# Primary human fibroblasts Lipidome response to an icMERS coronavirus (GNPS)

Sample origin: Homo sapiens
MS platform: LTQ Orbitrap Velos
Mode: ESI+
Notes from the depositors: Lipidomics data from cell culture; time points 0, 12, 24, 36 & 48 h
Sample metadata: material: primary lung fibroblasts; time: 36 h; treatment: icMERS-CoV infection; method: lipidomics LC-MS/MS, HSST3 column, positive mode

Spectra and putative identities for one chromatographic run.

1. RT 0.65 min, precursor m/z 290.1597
101.0593,12 C5H9O2+ | 109.0643,7 C7H9O+ | 111.0437,8 C6H7O2+ | 121.1003,5 C9H13+ | 127.0748,28 C7H11O2+ | 139.1110,14 C9H15O+ | 167.1060,16 C10H15O2+ | 169.0851,100 C9H13O3+ | 185.1161,12 C10H17O3+ | 209.1161,5 C12H17O3+ (CH7NO3 lost) | 227.1264,26 C12H19O4+ (CH5NO2 lost) | 237.1112,7 C13H17O4+ (2 H2O + NH3 lost) | 255.1223,5 C13H19O5+ (H2O + NH3 lost) | 273.1331,4 C13H21O6+ (NH3 lost)
Result: Likely formula C13H20O6 ([M+NH4]+, ion C13H24NO6+).
Structure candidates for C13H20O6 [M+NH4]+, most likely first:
  6,8-dioxotridecanedioic acid, O=C(O)CCCCC(=O)CC(=O)CCCCC(=O)O: 0.05
  CCC1CC(=O)OC(C)CC(=O)OC(C)CC(=O)O1: 0.03
  CC(C)(CC(=O)CC(=O)CC(C)(C)C(=O)O)C(=O)O (in silico): 0.03
  something else: 0.89

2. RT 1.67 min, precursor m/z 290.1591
101.0594,11 C5H9O2+ | 109.0645,5 C7H9O+ | 111.0433,5 C6H7O2+ | 127.0748,26 C7H11O2+ | 139.1111,11 C9H15O+ | 157.1214,4 C9H17O2+ | 167.1062,16 C10H15O2+ | 169.0851,100 C9H13O3+ | 185.1161,16 C10H17O3+ | 209.1169,4 C12H17O3+ (CH7NO3 lost) | 227.1266,28 C12H19O4+ (CH5NO2 lost) | 237.1115,5 C13H17O4+ (2 H2O + NH3 lost) | 255.1205,5 C13H19O5+ (H2O + NH3 lost) | 273.1321,12 C13H21O6+ (NH3 lost)
Result: The ion is C13H24NO6+.

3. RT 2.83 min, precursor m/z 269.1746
95.0853,23 C7H11+ | 109.1009,45 C8H13+ | 123.1165,34 C9H15+ | 136.0612,46 | 137.0647,36 | 139.0749,22 C8H11O2+ | 153.0905,24 C9H13O2+ | 163.1476,37 C12H19+ | 165.1631,73 C12H21+ | 205.1578,22 C14H21O+ (CH2O2 + H2O lost) | 209.1528,100 C13H21O2+ (C2H4O2 lost) | 233.1526,24 C15H21O2+ (2 H2O lost) | 251.1631,33 C15H23O3+ (H2O lost) | 269.1726,60 C15H25O4+ precursor
Result: The ion is C15H25O4+.

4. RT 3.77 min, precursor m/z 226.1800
95.0854,3 C7H11+ | 97.1009,2 C7H13+ | 107.0853,2 C8H11+ | 121.1009,2 C9H13+ | 124.1117,2 C8H14N+ | 163.1476,13 C12H19+ (CH5NO2 lost) | 167.1537,5 | 173.1320,4 C13H17+ (2 H2O + NH3 lost) | 180.1740,24 C12H22N+ (CH2O2 lost) | 181.1579,8 C12H21O+ (CH3NO lost) | 198.1845,13 C12H24NO+ (CO lost) | 208.1688,29 C13H22NO+ (H2O lost) | 209.1527,3 C13H21O2+ (NH3 lost) | 226.1791,100 C13H24NO2+ precursor
Result: The ion is C13H24NO2+.

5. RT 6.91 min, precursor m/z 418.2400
101.0595,7 C5H9O2+ | 111.0437,24 C6H7O2+ | 129.0542,33 C6H9O3+ | 147.0646,6 C6H11O4+ | 183.1007,22 C10H15O3+ | 201.1112,100 C10H17O4+ | 255.1579,8 C14H23O4+ | 311.1478,4 | 329.1579,8 C16H25O7+ (C4H11NO lost) | 401.2157,20 C20H33O8+ (NH3 lost)
Result: The ion is C20H36NO8+.

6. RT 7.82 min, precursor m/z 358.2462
275.1745,22 C16H23N2O2+ (C5H9N lost) | 302.1854,100 C17H24N3O2+ (C4H8 lost) | 343.2245,5 | 358.2480,33 C21H32N3O2+ precursor
Result: Likely formula C21H31N3O2 ([M+H]+, ion C21H32N3O2+).

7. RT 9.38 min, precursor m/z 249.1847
109.1009,8 C8H13+ | 132.1378,4 | 135.0800,26 C9H11O+ | 147.0800,4 C10H11O+ | 149.0956,11 C10H13O+ | 151.0748,16 C9H11O2+ (C7H14 lost) | 163.1112,5 C11H15O+ (C5H10O lost) | 175.1112,21 C12H15O+ (C4H10O lost) | 179.1060,10 C11H15O2+ (C5H10 lost) | 189.1267,4 C13H17O+ (C3H8O lost) | 193.1215,11 C12H17O2+ (C4H8 lost) | 231.1369,4 | 231.1735,10 C16H23O+ (H2O lost) | 249.1840,100 C16H25O2+ precursor
Result: The ion is C16H25O2+.

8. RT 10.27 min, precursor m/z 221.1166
125.0592,1 C7H9O2+ (C6H8O lost) | 133.1005,1 C10H13+ (C3H4O3 lost) | 137.0592,7 C8H9O2+ (C5H8O lost) | 147.1158,1 C11H15+ (C2H2O3 lost) | 151.0747,1 C9H11O2+ (C4H6O lost) | 151.1113,2 C10H15O+ (C3H2O2 lost) | 161.0957,1 C11H13O+ (C2H4O2 lost) | 163.1109,1 C11H15O+ (C2H2O2 lost) | 165.0540,14 C9H9O3+ (C4H8 lost) | 175.1113,3 C12H15O+ (CH2O2 lost) | 179.1063,1 C11H15O2+ (C2H2O lost) | 193.1216,15 C12H17O2+ (CO lost) | 203.1063,1 C13H15O2+ (H2O lost) | 221.1164,100 C13H17O3+ precursor
Result: Likely formula C13H16O3 ([M+H]+, ion C13H17O3+).
Structure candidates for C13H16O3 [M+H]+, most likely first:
  8-methoxy-2,2-dimethyl-3,4-dihydrochromene-6-carbaldehyde, COc1cc(C=O)cc2c1OC(C)(C)CC2: 0.13
  7-methoxy-2,2-dimethyl-3,4-dihydrochromene-6-carbaldehyde, COc1cc2c(cc1C=O)CCC(C)(C)O2: 0.04
  2-hydroxy-4-methoxy-5-(2-methylbut-3-en-2-yl)benzaldehyde, C=CC(C)(C)c1cc(C=O)c(O)cc1OC: 0.03
  something else: 0.80

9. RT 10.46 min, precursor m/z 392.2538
207.1118,6 C11H15N2O2+ | 308.1957,100 C16H26N3O3+ (C5H8O lost) | 374.2423,42 C21H32N3O3+ (H2O lost) | 392.2528,21 C21H34N3O4+ precursor
Result: Likely formula C21H33N3O4 ([M+H]+, ion C21H34N3O4+).
Structure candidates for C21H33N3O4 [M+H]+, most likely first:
  CC(C)(C)C(=O)Nc1cc(NC(=O)C(C)(C)C)c(O)c(NC(=O)C(C)(C)C)c1 (in silico): 0.04
  CC(C)CC(=O)Nc1cc(NC(=O)CC(C)C)c(O)c(NC(=O)CC(C)C)c1 (in silico): 0.04
  CCCCC(=O)Nc1cc(NC(=O)CCCC)c(O)c(NC(=O)CCCC)c1 (in silico): 0.03
  something else: 0.89

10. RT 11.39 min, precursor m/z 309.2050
109.1008,4 | 115.0385,28 C5H7O3+ | 123.0800,4 | 133.1008,4 | 165.0536,6 C9H9O3+ | 179.1059,4 | 193.1213,11 C12H17O2+ | 197.0798,5 C10H13O4+ | 203.1059,4 | 221.1162,95 C13H17O3+ (C5H12O lost) | 251.2103,5 | 253.1422,100 C14H21O4+ (C4H8 lost) | 277.1783,5 C17H25O3+ (CH4O lost) | 309.2043,34 C18H29O4+ precursor
Result: The ion is C18H29O4+.

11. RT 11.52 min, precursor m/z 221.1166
137.0594,4 C8H9O2+ (C5H8O lost) | 161.0957,2 | 165.0541,66 C9H9O3+ (C4H8 lost) | 175.1113,2 | 179.1061,57 C11H15O2+ (C2H2O lost) | 193.1215,5 C12H17O2+ (CO lost) | 203.1061,5 C13H15O2+ (H2O lost) | 221.1165,100 C13H17O3+ precursor
Result: The ion is C13H17O3+.

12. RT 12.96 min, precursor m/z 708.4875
121.0644,19 C8H9O+ | 131.0698,11 C6H11O3+ | 133.0855,100 C6H13O3+ | 147.0799,15 C10H11O+ | 149.0954,5 C10H13O+ | 165.0903,23 C10H13O2+ | 175.0957,6 C8H15O4+ | 177.1113,25 C8H17O4+ | 191.1058,6 C12H15O2+ | 209.1164,7 C12H17O3+ | 233.1889,46 C16H25O+ | 259.2045,8 C18H27O+ | 277.2152,77 C18H29O2+ | 321.2410,6 C20H33O3+
Result: Likely formula C36H66O12 ([M+NH4]+, ion C36H70NO12+).
Structure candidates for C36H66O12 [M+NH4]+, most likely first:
  Octoxynol-11, CC(C)(C)CC(C)(C)c1ccc(OCCOCCOCCOCCOCCOCCOCCOCCOCCOCCOCCO)cc1: 0.33
  CCCCCCCCc1ccc(OCCOCCOCCOCCOCCOCCOCCOCCOCCOCCOCCO)cc1: 0.20
  something else: 0.47

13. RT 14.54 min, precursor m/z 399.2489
98.9838,9 H4O4P+ | 101.0958,17 C6H13O+ from *CCOCCCC | 124.9994,7 C2H6O4P+ | 143.0098,21 C2H8O5P+ | 199.0721,100 C6H16O5P+ | 243.0983,4 C8H20O6P+ | 299.1608,21 C12H28O6P+ from *OP(=O)(OCCOCCCC)OCCOCCCC
Result: Level 2: Tri(butoxyethyl)phosphate | C18H39O7P | [M+H]+ | CCCCOCCOP(=O)(OCCOCCCC)OCCOCCCC

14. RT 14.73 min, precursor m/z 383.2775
121.0643,100 C8H9O+ | 123.0400,5 | 133.0854,52 | 147.0791,13 C10H11O+ | 149.0574,6 | 165.0903,98 C10H13O2+ | 177.1127,5 | 183.1016,9 C10H15O3+ | 209.1161,20 C12H17O3+ | 224.8821,5 | 233.1896,14 C16H25O+ | 271.1526,89 C14H23O5+ | 277.2159,16 C18H29O2+ | 340.0693,5
Result: Likely formula C22H38O5 ([M+H]+, ion C22H39O5+). Class: Benzene and substituted derivatives.
Structure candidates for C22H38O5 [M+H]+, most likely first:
  Triton X-45(n=4), CC(C)(C)CC(C)(C)c1ccc(OCCOCCOCCOCCO)cc1: 0.55
  something else: 0.45

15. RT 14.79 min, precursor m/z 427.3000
101.0592,10 C5H9O2+ | 111.0437,21 C6H7O2+ | 121.0643,79 C8H9O+ | 129.0542,22 C6H9O3+ | 133.0853,100 | 147.0790,8 C10H11O+ | 165.0903,72 C10H13O2+ | 177.1108,10 | 185.1168,11 C10H17O3+ | 203.1261,11 C10H19O4+ | 209.1164,31 C12H17O3+ | 233.1887,27 C16H25O+ | 277.2155,43 C18H29O2+ | 315.1785,59 C16H27O6+
Result: Likely formula C24H42O6 ([M+H]+, ion C24H43O6+). Class: Benzene and substituted derivatives.
Structure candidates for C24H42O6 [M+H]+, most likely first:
  CC(C)(C)CC(C)(C)c1ccc(OCCOCCOCCOCCOCCO)cc1: 0.51
  CCCCCC(C)(C)c1ccc(OCCOCCOCCOCCOCCO)cc1: 0.04
  something else: 0.45

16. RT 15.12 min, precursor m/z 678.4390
103.0387,100 C4H7O3+ | 121.0644,11 C8H9O+ | 133.0855,22 C6H13O3+ | 147.0646,10 C6H11O4+ | 147.0799,8 C10H11O+ | 165.0903,14 C10H13O2+ | 177.1115,5 C8H17O4+ | 209.1164,5 C12H17O3+ | 233.1889,18 C16H25O+ | 235.1166,6 C10H19O6+ | 247.2048,8 C17H27O+ | 277.2153,30 C18H29O2+ | 291.2306,11 C19H31O2+ | 678.4382,4 C34H64NO12+ precursor
Result: Likely formula C34H60O12 ([M+NH4]+, ion C34H64NO12+).
Structure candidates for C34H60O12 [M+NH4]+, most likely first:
  CC(C)(C)CC(C)(C)c1ccc(OCCOCCOCCOCCOCCOCCOCCOCCOCCOCC(=O)O)cc1 (in silico): 0.14
  CCCCCCCCc1ccc(OCCOCCOCCOCCOCCOCCOCCOCCOCCOCC(=O)O)cc1: 0.14
  something else: 0.72

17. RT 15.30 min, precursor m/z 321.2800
109.1007,5 C8H13+ | 121.1006,3 C9H13+ | 123.1165,4 C9H15+ | 137.0954,9 C9H13O+ | 139.1112,5 C9H15O+ | 149.1319,5 C11H17+ | 163.1479,3 C12H19+ | 179.1423,4 C12H19O+ | 193.1577,4 C13H21O+ | 235.2050,4 C16H27O+ (C5H10O lost) | 261.2203,4 C18H29O+ (C3H8O lost) | 303.2321,3 | 303.2667,10 C21H35O+ (H2O lost) | 321.2774,100 C21H37O2+ precursor
Result: Likely formula C21H36O2 ([M+H]+, ion C21H37O2+).

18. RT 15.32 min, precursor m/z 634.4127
103.0387,100 C4H7O3+ | 121.0644,14 C8H9O+ | 133.0855,22 C6H13O3+ | 147.0645,11 C6H11O4+ | 147.0799,7 C10H11O+ | 165.0903,17 C10H13O2+ | 177.1112,4 C8H17O4+ | 209.1161,7 C12H17O3+ | 233.1890,19 C16H25O+ | 235.1166,6 C10H19O6+ | 247.2047,9 C17H27O+ | 277.2153,29 C18H29O2+ | 291.2306,11 C19H31O2+ | 634.4099,3 C32H60NO11+ precursor
Result: Likely formula C32H56O11 ([M+NH4]+, ion C32H60NO11+).
Structure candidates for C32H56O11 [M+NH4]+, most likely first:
  CC(C)(C)CC(C)(C)c1ccc(OCCOCCOCCOCCOCCOCCOCCOCCOCC(=O)O)cc1 (in silico): 0.16
  CCCCCCCCc1ccc(OCCOCCOCCOCCOCCOCCOCCOCCOCC(=O)O)cc1: 0.07
  CCCCCCCCc1ccccc1OCCOCCOCCOCCOCCOCCOCCOCCOCC(=O)O: 0.04
  something else: 0.73

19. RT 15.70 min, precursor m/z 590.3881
103.0387,100 C4H7O3+ | 121.0643,15 C8H9O+ | 133.0854,18 C6H13O3+ | 147.0646,9 C6H11O4+ | 147.0800,7 C10H11O+ | 165.0903,18 C10H13O2+ | 177.1114,4 C8H17O4+ | 209.1162,8 C12H17O3+ | 233.1890,16 C16H25O+ | 235.1166,7 C10H19O6+ | 247.2044,6 C17H27O+ | 277.2152,28 C18H29O2+ | 291.2308,10 C19H31O2+ | 590.3862,4 C30H56NO10+ precursor
Result: Likely formula C30H52O10 ([M+NH4]+, ion C30H56NO10+). Class: Benzene and substituted derivatives.
Structure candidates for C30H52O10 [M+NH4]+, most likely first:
  CC(C)(C)CC(C)(C)c1ccc(OCCOCCOCCOCCOCCOCCOCCOCC(=O)O)cc1 (in silico): 0.20
  CCCCCCCCc1ccc(OCCOCCOCCOCCOCCOCCOCCOCC(=O)O)cc1: 0.08
  something else: 0.72

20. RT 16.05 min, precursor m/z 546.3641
103.0387,100 C4H7O3+ | 121.0644,19 C8H9O+ | 133.0855,18 C6H13O3+ | 147.0646,9 C6H11O4+ | 147.0800,7 C10H11O+ | 165.0904,26 C10H13O2+ | 177.1113,4 | 209.1164,11 C12H17O3+ | 233.1891,15 C16H25O+ | 235.1167,6 C10H19O6+ | 247.2047,6 C17H27O+ | 277.2154,28 C18H29O2+ | 291.2309,10 C19H31O2+ | 417.2110,3
Result: Likely formula C28H48O9 ([M+NH4]+, ion C28H52NO9+).
Structure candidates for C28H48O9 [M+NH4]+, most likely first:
  CC(C)(C)CC(C)(C)c1ccc(OCCOCCOCCOCCOCCOCCOCC(=O)O)cc1 (in silico): 0.21
  something else: 0.79

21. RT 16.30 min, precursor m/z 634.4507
121.0643,22 C8H9O+ | 131.0697,7 C6H11O3+ | 133.0854,100 C6H13O3+ | 147.0798,12 C10H11O+ | 149.0954,7 C10H13O+ | 163.1109,5 C11H15O+ | 165.0902,27 C10H13O2+ | 177.1113,21 C8H17O4+ | 191.1057,6 C12H15O2+ | 209.1162,9 C12H17O3+ | 247.2045,47 C17H27O+ | 273.2197,6 C19H29O+ | 291.2307,73 C19H31O2+ | 335.2561,4 C21H35O3+
Result: Nonoxynol-9, CCCCCCCCCc1ccc(OCCOCCOCCOCCOCCOCCOCCOCCOCCO)cc1 or a close isomer (C33H60O10, [M+NH4]+). Class: Phenol ethers.
Structure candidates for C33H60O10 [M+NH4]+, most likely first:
  Nonoxynol-9, CCCCCCCCCc1ccc(OCCOCCOCCOCCOCCOCCOCCOCCOCCO)cc1: 0.39
  CCC(C)CC(C)(CC)c1ccc(OCCOCCOCCOCCOCCOCCOCCOCCOCCO)cc1: 0.06
  CCC(C)CCC(CC)c1ccc(OCCOCCOCCOCCOCCOCCOCCOCCOCCO)cc1: 0.05
  CCCCCCC(C)(C)c1ccc(OCCOCCOCCOCCOCCOCCOCCOCCOCCO)cc1: 0.04
  something else: 0.46

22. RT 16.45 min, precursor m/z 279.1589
149.0228,100 C8H5O3+
Result: C16H22O4, [M+H]+: Dibutyl phthalate or an isomer (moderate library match). CCCCOC(=O)c1ccccc1C(=O)OCCCC. (Benzenoids / Benzene and substituted derivatives)

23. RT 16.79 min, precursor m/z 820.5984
97.1010,6 C7H13+ | 117.0905,13 C6H13O2+ | 131.0696,8 C6H11O3+ | 133.0854,100 C6H13O3+ | 169.1944,3 | 177.1113,22 C8H17O4+ | 221.1358,4 | 733.4750,8 | 763.3235,3
Result: Likely formula C40H82O15 ([M+NH4]+, ion C40H86NO15+). Class: Organooxygen compounds.
Structure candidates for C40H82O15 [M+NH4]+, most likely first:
  CCCCCCCCCCCCOCCOCCOCCOCCOCCOCCOCCOCCOCCOCCOCCOCCOCCOCCO: 0.45
  something else: 0.55

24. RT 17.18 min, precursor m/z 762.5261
127.1138,6 | 149.0448,15 C5H9O5+ | 184.0726,100 | 185.0764,14 | 215.1403,6 | 225.0400,7 C10H9O6+ | 239.2369,11 C16H31O+ | 299.0581,14 | 301.0550,18 | 357.0646,8 | 360.3422,6 | 486.7339,7 | 539.3306,6 C26H52O9P+ | 577.5159,54 C37H69O4+
Result: Fragments are those of a phosphatidylserine. Mass fits PS 34:1, C40H76NO10P, as [M+H]+. Sum composition; the individual chains are not resolved.

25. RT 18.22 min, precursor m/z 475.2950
213.0547,4 | 251.0457,6 C12H12O4P+ | 289.0851,4 | 307.1082,42 C16H20O4P+ | 363.1704,100 C20H28O4P+ | 419.2325,8 C24H36O4P+ (C4H8 lost)
Result: Likely formula C28H43O4P ([M+H]+, ion C28H44O4P+). Class: Organic phosphoric acids and derivatives.
Structure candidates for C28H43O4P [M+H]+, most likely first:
  bis(2,4-ditert-butylphenyl) hydrogen phosphate, CC(C)(C)c1ccc(OP(=O)(O)Oc2ccc(C(C)(C)C)cc2C(C)(C)C)c(C(C)(C)C)c1: 0.55
  something else: 0.45

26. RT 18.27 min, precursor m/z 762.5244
106.8926,7 | 149.0441,11 C5H9O5+ | 184.0726,100 | 185.0763,14 | 186.0759,6 | 299.0628,5 | 301.0598,12 C16H14O4P+ | 302.0587,7 | 359.0331,5 | 361.0235,9 | 533.3776,5 | 577.5172,44 C37H69O4+ | 608.4687,5 | 655.1921,5
Result: PS 34:1, C40H76NO10P, [M+H]+; phosphatidylserine by its class-specific fragments.

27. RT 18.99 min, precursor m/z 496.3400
104.1068,54 C5H14NO+ | 184.0727,100 C5H15NO4P+ | 478.3270,14 C24H49NO6P+ (H2O lost) | 496.3377,48 C24H51NO7P+ precursor
Result: Fragments are those of a lysophosphatidylcholine. Mass fits LPC 16:0, C24H50NO7P, as [M+H]+. The spectrum gives chain length, not branching or attachment site.

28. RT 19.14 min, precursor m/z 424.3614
97.1010,3 | 111.1159,5 C8H15+ | 133.0854,100 | 151.0958,9 C6H15O4+ | 166.8977,3 | 177.1110,16 | 195.1209,8 C8H19O5+ | 239.1472,40 C10H23O6+ | 245.1724,3 | 275.0093,3 | 365.1913,10 | 383.1501,3 | 401.1663,5 | 407.3339,13 C22H47O6+ (NH3 lost)
Result: Laureth-5, CCCCCCCCCCCCOCCOCCOCCOCCOCCO or a close isomer (C22H46O6, [M+NH4]+).
Structure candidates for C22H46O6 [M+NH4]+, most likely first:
  Laureth-5, CCCCCCCCCCCCOCCOCCOCCOCCOCCO: 0.40
  something else: 0.60

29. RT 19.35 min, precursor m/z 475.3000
251.0444,3 | 307.1086,21 C16H20O4P+ | 363.1706,100 C20H28O4P+ | 419.2331,24 C24H36O4P+ (C4H8 lost)
Result: Likely formula C28H43O4P ([M+H]+, ion C28H44O4P+). Class: Organic phosphoric acids and derivatives.
Structure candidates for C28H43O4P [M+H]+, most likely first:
  bis(2,4-ditert-butylphenyl) hydrogen phosphate, CC(C)(C)c1ccc(OP(=O)(O)Oc2ccc(C(C)(C)C)cc2C(C)(C)C)c(C(C)(C)C)c1: 0.55
  something else: 0.45

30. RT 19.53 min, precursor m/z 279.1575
149.0228,100 C8H5O3+ | 279.1540,5
Result: Likely formula C16H22O4 ([M+H]+, ion C16H23O4+). Class: Benzene and substituted derivatives.
Structure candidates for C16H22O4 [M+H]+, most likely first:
  Dibutyl phthalate, CCCCOC(=O)c1ccccc1C(=O)OCCCC: 0.30
  Octyl hydrogen phthalate, CCCCCCCCOC(=O)c1ccccc1C(=O)O: 0.06
  Diisobutyl phthalate, CC(C)COC(=O)c1ccccc1C(=O)OCC(C)C: 0.06
  something else: 0.58

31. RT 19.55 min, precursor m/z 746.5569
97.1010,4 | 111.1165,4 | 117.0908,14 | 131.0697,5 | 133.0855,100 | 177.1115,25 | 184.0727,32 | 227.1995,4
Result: No annotation.

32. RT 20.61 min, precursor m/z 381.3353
95.0853,25 C7H11+ | 97.1010,13 C7H13+ | 109.1009,63 C8H13+ | 111.1165,15 C8H15+ | 121.1010,12 C9H13+ | 123.1166,36 C9H15+ | 137.0956,10 C9H13O+ | 137.1320,20 C10H17+ | 149.1320,15 C11H17+ | 151.1475,33 C11H19+ | 163.1478,16 C12H19+ | 191.1788,21 C14H23+ | 345.3136,24 C24H41O+ (2 H2O lost) | 363.3246,100 C24H43O2+ (H2O lost)
Result: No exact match. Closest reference: FA 22:1 ([M+H]+ 339.3258), shifted by +42.0106 (+C2H2O). Likely C24H44O3, observed as [M+H]+. The link is tentative.

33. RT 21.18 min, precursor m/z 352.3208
95.0853,34 C7H11+ | 97.1009,8 C7H13+ | 109.1009,31 C8H13+ | 123.1164,24 C9H15+ | 137.1319,13 C10H17+ | 141.1268,10 C9H17O+ | 142.1584,12 C9H20N+ | 161.1319,7 C12H17+ | 195.1735,6 C13H23O+ | 299.2720,7 C22H35+ (2 H2O + NH3 lost) | 307.2980,7 C21H39O+ (CH3NO lost) | 317.2826,20 C22H37O+ (H2O + NH3 lost) | 335.2932,100 C22H39O2+ (NH3 lost) | 352.3193,14 C22H42NO2+ precursor
Result: The ion is C22H42NO2+.
